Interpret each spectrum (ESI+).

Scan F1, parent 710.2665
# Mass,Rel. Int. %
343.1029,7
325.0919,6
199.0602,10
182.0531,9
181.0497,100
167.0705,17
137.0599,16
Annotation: Fragment formulas: 181.0497 C9H9O4+, 167.0705 C9H11O3+, 137.0599 C8H9O2+. Ion C33H44NO16+, likely [M+NH4]+ of C33H40O16; structure open. Class: Tannins. Eluted at 2.1 min.

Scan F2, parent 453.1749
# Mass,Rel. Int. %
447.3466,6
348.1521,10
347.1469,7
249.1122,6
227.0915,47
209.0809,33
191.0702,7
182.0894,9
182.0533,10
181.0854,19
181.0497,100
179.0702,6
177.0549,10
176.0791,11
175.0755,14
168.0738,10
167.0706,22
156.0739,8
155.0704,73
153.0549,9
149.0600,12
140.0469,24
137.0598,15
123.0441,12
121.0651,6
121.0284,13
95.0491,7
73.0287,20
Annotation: Peaks explained: 227.0915 C11H15O5+, 209.0809 C11H13O4+, 181.0497 C9H9O4+, 167.0706 C9H11O3+, 155.0704 C8H11O3+, 73.0287 C3H5O2+. Composition C22H29O10+; not identified further. Eluted at 2.0 min.

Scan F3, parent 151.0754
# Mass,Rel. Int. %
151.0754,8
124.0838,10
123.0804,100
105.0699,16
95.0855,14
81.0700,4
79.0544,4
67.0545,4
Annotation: Assigned ions: 105.0699 C8H9+, 95.0855 C7H11+, 79.0544 C6H7+, 67.0545 C5H7+. Composition C9H11O2+; not identified further. Eluted at 1.7 min.

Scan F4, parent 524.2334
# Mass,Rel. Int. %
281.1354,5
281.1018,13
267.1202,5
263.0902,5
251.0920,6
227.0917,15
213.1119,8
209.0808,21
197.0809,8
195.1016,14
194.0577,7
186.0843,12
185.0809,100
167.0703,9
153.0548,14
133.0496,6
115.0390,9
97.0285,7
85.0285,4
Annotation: Main product ions: 227.0917 C11H15O5+, 209.0808 C11H13O4+, 185.0809 C9H13O4+. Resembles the [M+NH4]+ spectrum of Kelampayoside A (COc1cc(OC2OC(COC3OCC(O)(CO)C3O)C(O)C(O)C2O)cc(OC)c1OC, m/z 496.2025); the precursor differs by +C2H4. Formula C22H34O13, [M+NH4]+. Treat the relationship as a lead only. Eluted at 1.6 min.

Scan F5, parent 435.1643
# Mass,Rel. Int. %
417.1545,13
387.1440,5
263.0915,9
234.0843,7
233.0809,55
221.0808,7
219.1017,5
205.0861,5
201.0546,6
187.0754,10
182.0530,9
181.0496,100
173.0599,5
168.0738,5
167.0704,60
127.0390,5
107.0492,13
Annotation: Fragment formulas: 233.0809 C13H13O4+, 181.0496 C9H9O4+, 167.0704 C9H11O3+. Ion C22H27O9+, likely [M+H]+ of C22H26O9; structure open. Eluted at 2.1 min.
Structure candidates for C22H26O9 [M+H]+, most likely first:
- Ciwujiatone, COc1cc(C(=O)C2COC(c3cc(OC)c(O)c(OC)c3)C2CO)cc(OC)c1O (45%)
- COc1cc(C2OCC3C2COC3(O)c2cc(OC)c(O)c(OC)c2)cc(OC)c1O (in silico) (3%)
- something else (52%)

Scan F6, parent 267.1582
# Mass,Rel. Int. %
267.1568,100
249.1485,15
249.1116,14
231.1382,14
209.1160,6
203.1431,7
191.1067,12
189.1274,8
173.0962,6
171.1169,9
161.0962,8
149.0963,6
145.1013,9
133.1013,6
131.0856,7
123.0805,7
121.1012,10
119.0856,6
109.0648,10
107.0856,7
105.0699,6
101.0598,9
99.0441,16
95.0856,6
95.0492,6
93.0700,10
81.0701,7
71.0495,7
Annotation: Not annotated. Eluted at 2.0 min.

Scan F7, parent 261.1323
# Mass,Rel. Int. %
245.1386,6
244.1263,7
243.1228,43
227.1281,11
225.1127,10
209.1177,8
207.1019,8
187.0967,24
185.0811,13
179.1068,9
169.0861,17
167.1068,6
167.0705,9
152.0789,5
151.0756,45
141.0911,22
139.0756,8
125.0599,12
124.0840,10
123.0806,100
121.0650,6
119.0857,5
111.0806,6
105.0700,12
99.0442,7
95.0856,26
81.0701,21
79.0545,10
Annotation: Peaks explained: 243.1228 C12H19O5+, 151.0756 C9H11O2+. Ion C12H21O6+, likely [M+H]+ of C12H20O6; structure open. Eluted at 1.8 min.

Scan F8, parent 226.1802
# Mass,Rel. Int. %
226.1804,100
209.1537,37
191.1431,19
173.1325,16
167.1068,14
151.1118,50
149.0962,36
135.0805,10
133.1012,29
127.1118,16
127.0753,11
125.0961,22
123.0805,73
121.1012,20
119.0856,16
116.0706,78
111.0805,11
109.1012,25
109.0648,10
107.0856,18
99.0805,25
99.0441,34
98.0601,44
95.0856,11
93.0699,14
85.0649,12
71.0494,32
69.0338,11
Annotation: Fragment formulas: 209.1537 C13H21O2+, 151.1118 C10H15O+. Composition C13H24NO2+; not identified further. Eluted at 2.1 min.

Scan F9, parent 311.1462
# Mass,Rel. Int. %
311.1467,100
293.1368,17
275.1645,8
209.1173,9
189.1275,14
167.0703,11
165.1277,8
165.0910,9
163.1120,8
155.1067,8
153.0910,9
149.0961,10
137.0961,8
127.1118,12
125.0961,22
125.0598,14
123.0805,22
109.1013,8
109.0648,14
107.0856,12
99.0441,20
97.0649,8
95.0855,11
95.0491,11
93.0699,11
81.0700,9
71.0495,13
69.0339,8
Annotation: Fragment formulas: 293.1368 C14H22NaO5+, 109.0648 C7H9O+, 99.0441 C5H7O2+. Composition C14H24NaO6+; not identified further. Eluted at 2.0 min.

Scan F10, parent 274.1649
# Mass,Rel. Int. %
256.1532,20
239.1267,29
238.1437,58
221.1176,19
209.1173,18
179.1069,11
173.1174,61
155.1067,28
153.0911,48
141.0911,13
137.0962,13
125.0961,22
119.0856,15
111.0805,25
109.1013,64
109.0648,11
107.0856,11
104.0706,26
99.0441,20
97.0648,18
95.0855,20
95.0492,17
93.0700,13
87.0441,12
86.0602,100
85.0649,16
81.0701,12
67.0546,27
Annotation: Peaks explained: 238.1437 C13H20NO3+, 173.1174 C9H17O3+, 155.1067 C9H15O2+, 153.0911 C9H13O2+, 109.1013 C8H13+, 86.0602 C4H8NO+. Composition C13H24NO5+; not identified further. Eluted at 2.0 min.

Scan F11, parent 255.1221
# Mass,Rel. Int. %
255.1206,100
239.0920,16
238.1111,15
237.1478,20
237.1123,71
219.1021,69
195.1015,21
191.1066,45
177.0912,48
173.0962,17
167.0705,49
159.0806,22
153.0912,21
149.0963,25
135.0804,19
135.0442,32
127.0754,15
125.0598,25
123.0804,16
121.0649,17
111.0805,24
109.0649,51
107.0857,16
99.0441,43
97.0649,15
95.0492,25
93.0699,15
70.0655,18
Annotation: Unassigned. Eluted at 1.8 min.

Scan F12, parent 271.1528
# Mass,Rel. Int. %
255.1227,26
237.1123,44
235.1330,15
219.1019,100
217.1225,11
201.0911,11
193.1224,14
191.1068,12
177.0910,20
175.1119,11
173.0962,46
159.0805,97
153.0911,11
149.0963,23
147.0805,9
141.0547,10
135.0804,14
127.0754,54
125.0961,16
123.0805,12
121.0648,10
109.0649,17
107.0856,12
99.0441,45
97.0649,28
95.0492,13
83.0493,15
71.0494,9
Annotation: Fragments: 237.1123 C13H17O4+, 219.1019 C13H15O3+, 173.0962 C12H13O+, 159.0805 C11H11O+, 127.0754 C7H11O2+, 99.0441 C5H7O2+. Composition C14H23O5+; not identified further. Eluted at 2.0 min.

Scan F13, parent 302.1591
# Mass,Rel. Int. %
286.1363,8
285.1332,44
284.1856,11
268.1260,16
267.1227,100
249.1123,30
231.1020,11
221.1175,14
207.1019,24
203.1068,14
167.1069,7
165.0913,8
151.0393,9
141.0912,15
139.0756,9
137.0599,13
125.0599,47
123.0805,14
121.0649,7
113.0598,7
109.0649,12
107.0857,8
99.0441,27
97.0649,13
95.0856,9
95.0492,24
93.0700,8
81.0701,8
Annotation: Main product ions: 267.1227 C14H19O5+, 125.0599 C7H9O2+. Ion C14H24NO6+, likely [M+NH4]+ of C14H20O6; structure open. Eluted at 1.8 min.

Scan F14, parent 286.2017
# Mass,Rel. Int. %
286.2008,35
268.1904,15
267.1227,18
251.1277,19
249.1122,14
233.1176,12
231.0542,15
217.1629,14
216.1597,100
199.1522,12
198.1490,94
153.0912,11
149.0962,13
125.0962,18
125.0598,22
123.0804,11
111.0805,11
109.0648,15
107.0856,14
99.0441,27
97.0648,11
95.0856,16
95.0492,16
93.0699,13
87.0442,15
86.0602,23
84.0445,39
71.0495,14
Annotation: Main product ions: 216.1597 C11H22NO3+, 198.1490 C11H20NO2+, 99.0441 C5H7O2+, 84.0445 C4H6NO+. Composition C15H28NO4+; not identified further. Eluted at 1.9 min.

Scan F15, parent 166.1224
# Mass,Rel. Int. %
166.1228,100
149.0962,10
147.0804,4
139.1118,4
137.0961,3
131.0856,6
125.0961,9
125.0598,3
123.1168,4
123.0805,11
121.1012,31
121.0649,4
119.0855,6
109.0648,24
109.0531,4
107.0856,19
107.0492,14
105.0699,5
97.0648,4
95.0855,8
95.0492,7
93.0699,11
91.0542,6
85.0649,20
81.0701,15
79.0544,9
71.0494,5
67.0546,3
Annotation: Fragment formulas: 121.1012 C9H13+, 109.0648 C7H9O+. Composition C10H16NO+; not identified further. Eluted at 1.9 min.

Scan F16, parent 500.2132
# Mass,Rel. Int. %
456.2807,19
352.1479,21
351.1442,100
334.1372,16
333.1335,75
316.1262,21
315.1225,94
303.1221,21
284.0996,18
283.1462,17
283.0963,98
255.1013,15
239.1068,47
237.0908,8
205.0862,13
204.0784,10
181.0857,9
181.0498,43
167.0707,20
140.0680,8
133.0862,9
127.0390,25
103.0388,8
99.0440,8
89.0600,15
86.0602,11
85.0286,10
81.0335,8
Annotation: Peaks explained: 351.1442 C18H23O7+, 333.1335 C18H21O6+, 239.1068 C16H15O2+, 181.0498 C9H9O4+. Ion C23H34NO11+, likely [M+NH4]+ of C23H30O11; structure open. Eluted at 1.8 min.

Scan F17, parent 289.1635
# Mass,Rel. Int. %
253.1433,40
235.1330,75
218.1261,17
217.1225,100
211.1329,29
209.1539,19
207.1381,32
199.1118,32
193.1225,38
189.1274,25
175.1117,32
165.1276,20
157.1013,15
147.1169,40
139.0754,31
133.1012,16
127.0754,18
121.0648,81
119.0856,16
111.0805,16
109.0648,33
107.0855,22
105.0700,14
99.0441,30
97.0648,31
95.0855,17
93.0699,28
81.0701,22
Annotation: Fragments: 235.1330 C14H19O3+, 217.1225 C14H17O2+, 147.1169 C11H15+, 121.0648 C8H9O+. Ion C14H25O6+, likely [M+H]+ of C14H24O6; structure open. Eluted at 2.0 min.
Structure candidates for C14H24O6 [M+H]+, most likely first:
- 3,10-dihydroxy-4,9-dimethyldodec-6-enedioic acid, CC(CC=CCC(C)C(O)CC(=O)O)C(O)CC(=O)O (30%)
- something else (70%)

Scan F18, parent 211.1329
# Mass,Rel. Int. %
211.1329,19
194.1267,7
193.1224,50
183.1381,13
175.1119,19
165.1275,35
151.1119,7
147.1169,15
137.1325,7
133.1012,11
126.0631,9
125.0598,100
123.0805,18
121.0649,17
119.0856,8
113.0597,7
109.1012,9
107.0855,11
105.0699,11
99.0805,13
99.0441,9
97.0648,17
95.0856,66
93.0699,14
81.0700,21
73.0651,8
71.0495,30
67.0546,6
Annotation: Level 3: related to the [M+H-H2O]+ ion of 2-(6-hydroxy-6-methyloctyl)-2H-furan-5-one, CCC(C)(O)CCCCCC1C=CC(=O)O1, with +O -CH2 (+1.9793 Da). That gives C12H19O3+. The formula is firmer than the structure. Eluted at 2.1 min.

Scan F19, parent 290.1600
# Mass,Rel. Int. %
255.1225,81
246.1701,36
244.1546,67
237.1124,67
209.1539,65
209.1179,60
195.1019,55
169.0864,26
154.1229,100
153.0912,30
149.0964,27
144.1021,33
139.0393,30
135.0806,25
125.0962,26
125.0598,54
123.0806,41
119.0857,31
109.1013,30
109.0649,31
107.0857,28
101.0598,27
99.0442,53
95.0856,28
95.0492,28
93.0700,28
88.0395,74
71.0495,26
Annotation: Fragment formulas: 255.1225 C13H19O5+, 244.1546 C12H22NO4+, 237.1124 C13H17O4+, 209.1179 C12H17O3+, 154.1229 C9H16NO+, 88.0395 C3H6NO2+. Ion C13H24NO6+, likely [M+H]+ of C13H23NO6; structure open. Eluted at 1.9 min.

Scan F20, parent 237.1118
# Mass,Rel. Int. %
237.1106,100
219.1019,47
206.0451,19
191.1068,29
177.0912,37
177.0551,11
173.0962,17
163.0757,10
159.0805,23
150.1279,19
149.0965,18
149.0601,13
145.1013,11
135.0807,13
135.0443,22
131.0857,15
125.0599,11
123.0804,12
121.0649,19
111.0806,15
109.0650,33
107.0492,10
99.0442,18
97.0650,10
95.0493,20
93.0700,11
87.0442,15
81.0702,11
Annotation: Not annotated. Eluted at 1.8 min.

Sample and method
Species: Homo sapiens
Mass spectrometer: Q Exactive
Study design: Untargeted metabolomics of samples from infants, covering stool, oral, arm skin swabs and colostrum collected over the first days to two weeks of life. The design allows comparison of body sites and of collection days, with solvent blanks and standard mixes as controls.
This injection: material: oral cavity swab; extract: ethanol-water (9:1); time: day 7; method: C18 reverse phase, positive ESI, Q Exactive
Tags: SEED, untargeted metabolomics, fecal
